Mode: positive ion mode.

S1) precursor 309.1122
147.044 = 9999 (C9H7O2+)
225.091 = 5058 (C15H13O2+ loss of C4H4O2)
309.111 = 1203 (C19H17O4+ (precursor))
131.049 = 1152 (C9H7O+)
121.065 = 682 (C8H9O+)
107.049 = 465 (C7H7O+)
189.054 = 443 (C11H9O3+)
119.049 = 420 (C8H7O+)
Neutral formula C19H16O4 ([M+H]+); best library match Bisdemethoxycurcumin, SMILES O=C(C=Cc1ccc(O)cc1)CC(=O)C=Cc1ccc(O)cc1. Alternative with the same formula: 5-hydroxy-1,7-bis(4-hydroxyphenyl)hepta-1,4,6-trien-3-one (O=C(C=Cc1ccc(O)cc1)C=C(O)C=Cc1ccc(O)cc1). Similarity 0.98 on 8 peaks. tR 9.0 min.

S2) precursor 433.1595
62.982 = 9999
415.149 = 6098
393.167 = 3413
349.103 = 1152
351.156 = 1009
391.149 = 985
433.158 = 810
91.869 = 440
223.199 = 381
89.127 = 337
No annotation. tR 13.1 min.

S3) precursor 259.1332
203.070 = 9999 (C12H11O3+ loss of C4H8)
259.133 = 6523 (C16H19O3+ (precursor))
171.044 = 1671 (C11H7O2+ loss of C5H12O)
143.049 = 757 (C10H7O+)
227.107 = 646 (C15H15O2+ loss of CH4O)
209.096 = 594 (C15H13O+ loss of CH6O2)
115.054 = 543 (C9H7+)
217.086 = 501 (C13H13O3+ loss of C3H6)
199.112 = 428 (C14H15O+ loss of C2H4O2)
147.081 = 383
175.075 = 349
185.060 = 239
157.065 = 218
Ion formula C16H19O3+; adduct and structure open. tR 14.5 min.

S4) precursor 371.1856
329.174 = 9999 (C20H25O4+ loss of C2H2O)
287.128 = 6381 (C17H19O4+ loss of C5H8O)
371.186 = 2322 (C22H27O5+ (precursor))
273.111 = 809 (C16H17O4+ loss of C6H10O)
285.718 = 431
147.861 = 406
345.755 = 405
215.001 = 388
129.027 = 381
Likely formula C22H26O5 ([M+H]+, ion C22H27O5+). tR 16.4 min.

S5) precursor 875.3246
249.052 = 9999 (C14H10NaO3+)
227.070 = 7704 (C14H11O3+)
449.155 = 4502 (C33H21O2+)
737.563 = 698
299.038 = 691 (C10H12NaO9+)
643.116 = 558
74.956 = 467
Ion formula C48H52NaO14+; adduct and structure open. tR 14.1 min.
Chance of each structure for C24H26O7 [2M+Na]+: Archangelicine, CC=C(C)C(=O)OC1c2c(ccc3ccc(=O)oc23)OC1C(C)(C)OC(=O)C(C)=CC (0.11); 3'-Angeloyloxy-4'-senecioyloxy-2',3'-dihydrooroselol, CC=C(C)C(=O)OC1c2c(ccc3ccc(=O)oc23)OC1C(C)(C)OC(=O)C=C(C)C (0.07); Edulisin II, CC(C)=CC(=O)OC1c2c(ccc3ccc(=O)oc23)OC1C(C)(C)OC(=O)C=C(C)C (0.05); something else (0.77)

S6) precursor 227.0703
227.070 = 9999 (C14H11O3+ (precursor))
199.039 = 1476 (C12H7O3+ loss of C2H4)
199.075 = 1159 (C13H11O2+ loss of CO)
171.081 = 502 (C12H11O+ loss of C2O2)
143.085 = 498 (C11H11+ loss of C3O3)
128.062 = 240 (C10H8+•)
159.044 = 215 (C10H7O2+ loss of C4H4O)
184.052 = 180 (C12H8O2+•)
155.085 = 179 (C12H11+ loss of C2O3)
153.070 = 170 (C12H9+ loss of C2H2O3)
171.044 = 153 (C11H7O2+ loss of C3H4O)
181.065 = 139 (C13H9O+ loss of CH2O2)
212.047 = 129
185.060 = 112 (C12H9O2+ loss of C2H2O)
129.070 = 60 (C10H9+ loss of C4H2O3)
115.054 = 53
157.065 = 51
Ion formula C14H11O3+; adduct and structure open. Likely class: Coumarins and derivatives. tR 14.1 min.

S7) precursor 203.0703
203.070 = 9999 (C12H11O3+ (precursor))
149.060 = 4843 (C9H9O2+ loss of C3H2O)
145.065 = 1622 (C10H9O+ loss of C2H2O2)
173.060 = 1048 (C11H9O2+ loss of CH2O)
188.047 = 245
69.034 = 144
117.070 = 132
91.054 = 114
152.047 = 99
Ion formula C12H11O3+; adduct and structure open. tR 12.1 min.

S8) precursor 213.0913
213.091 = 9999 (C14H13O2+ (precursor))
195.080 = 7831 (C14H11O+ loss of H2O)
167.086 = 2214 (C13H11+ loss of CH2O2)
185.096 = 1659 (C13H13O+ loss of CO)
171.080 = 1177 (C12H11O+ loss of C2H2O)
157.065 = 1116 (C11H9O+ loss of C3H4O)
198.068 = 986 (C13H10O2+•)
171.044 = 802 (C11H7O2+ loss of C3H6)
170.072 = 768
55.018 = 695 (C3H3O+)
152.062 = 566
142.078 = 537
157.101 = 518 (C12H13+ loss of C2O2)
165.070 = 398 (C13H9+ loss of CH4O2)
181.064 = 346 (C13H9O+ loss of CH4O)
183.081 = 325 (C13H11O+ loss of CH2O)
169.065 = 317 (C12H9O+ loss of C2H4O)
144.057 = 284
129.070 = 283
197.060 = 281
143.049 = 271
185.060 = 247
Likely formula C14H12O2 ([M+H]+, ion C14H13O2+). tR 10.9 min.

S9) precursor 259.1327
259.133 = 9999 (C16H19O3+ (precursor))
175.075 = 2130 (C11H11O2+ loss of C5H8O)
241.122 = 1677 (C16H17O2+ loss of H2O)
203.070 = 1576 (C12H11O3+ loss of C4H8)
215.107 = 1463 (C14H15O2+ loss of C2H4O)
217.086 = 433 (C13H13O3+ loss of C3H6)
226.099 = 406 (C15H14O2+•)
200.083 = 298 (C13H12O2+•)
187.111 = 212 (C13H15O+ loss of C3H4O2)
212.083 = 179
189.092 = 174 (C12H13O2+ loss of C4H6O)
96.952 = 166
217.011 = 156
57.890 = 131
Ion formula C16H19O3+; adduct and structure open. tR 13.4 min.

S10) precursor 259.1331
259.133 = 9999 (C16H19O3+ (precursor))
203.070 = 5947 (C12H11O3+ loss of C4H8)
217.086 = 1943 (C13H13O3+ loss of C3H6)
149.060 = 432 (C9H9O2+)
145.065 = 124
Likely formula C16H18O3 ([M+H]+, ion C16H19O3+). tR 12.0 min.
Chance of each structure for C16H18O3 [M+H]+: 2-methoxy-5-methyl-3-(2-methylbut-3-en-2-yl)chromen-4-one, C=CC(C)(C)c1c(OC)oc2cccc(C)c2c1=O (0.12); something else (0.88)

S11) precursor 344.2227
135.044 = 9999 (C8H7O2+)
86.097 = 7987 (C5H12N+ (piece *N1CCCCC1))
344.222 = 7197 (C21H30NO3+ (precursor))
112.076 = 2142 (C6H10NO+ (piece *C(=O)N1CCCCC1))
84.081 = 1815 (C5H10N+ tetrahydropyridinium (piperidine type))
222.185 = 1144 (C14H24NO+ (piece *C=CCCCCCCC(=O)N1CCCCC1))
98.096 = 854 (C6H12N+)
69.070 = 620 (C5H9+)
168.138 = 323 (C10H18NO+ (piece *CCCCC(=O)N1CCCCC1))
154.122 = 322 (C9H16NO+ (piece *CCCC(=O)N1CCCCC1))
201.929 = 222
Level 2: Piperolein B | C21H29NO3 | [M+H]+ | O=C(CCCCCCC=Cc1ccc2c(c1)OCO2)N1CCCCC1. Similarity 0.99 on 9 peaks. tR 13.0 min.

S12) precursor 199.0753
199.075 = 9999 (C13H11O2+ (precursor))
171.044 = 3601 (C11H7O2+ loss of C2H4)
171.081 = 915 (C12H11O+ loss of CO)
128.062 = 908 (C10H8+•)
143.085 = 743 (C11H11+ loss of C2O2)
74.097 = 600
184.052 = 491 (C12H8O2+•)
155.086 = 407 (C12H11+ loss of CO2)
84.960 = 390
Ion formula C13H11O2+; adduct and structure open. tR 14.1 min.

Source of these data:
Acquired on: Q Exactive
Preparation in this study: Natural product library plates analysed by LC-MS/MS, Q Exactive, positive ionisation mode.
Sample metadata: method: Q Exactive, positive mode; material: natural product library plate
Project: NIH NPAC ACONN Natural Products - Q-Exactive - Positive
